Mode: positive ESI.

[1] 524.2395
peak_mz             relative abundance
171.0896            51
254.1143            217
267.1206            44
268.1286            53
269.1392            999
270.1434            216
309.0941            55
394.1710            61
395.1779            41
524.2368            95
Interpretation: No confident match or formula. Elutes at 2.0 min.

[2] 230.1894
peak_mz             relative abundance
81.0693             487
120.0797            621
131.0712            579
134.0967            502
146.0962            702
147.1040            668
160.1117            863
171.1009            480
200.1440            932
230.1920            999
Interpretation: The ion is C16H24N+. Elutes at 1.6 min.

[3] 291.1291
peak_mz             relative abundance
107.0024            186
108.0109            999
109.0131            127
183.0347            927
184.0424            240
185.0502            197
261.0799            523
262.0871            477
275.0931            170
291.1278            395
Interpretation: Unassigned. Elutes at 2.0 min.

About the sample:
Species named by the depositors: Marine sponges, algae and tunicates
Study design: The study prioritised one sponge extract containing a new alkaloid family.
Material: marine sponge n-BuOH extract
Method: UPLC-QTOF MS/MS, Agilent 6545
Extract: n-BuOH partition of EtOH extract
Project: Marine Specimens Lab
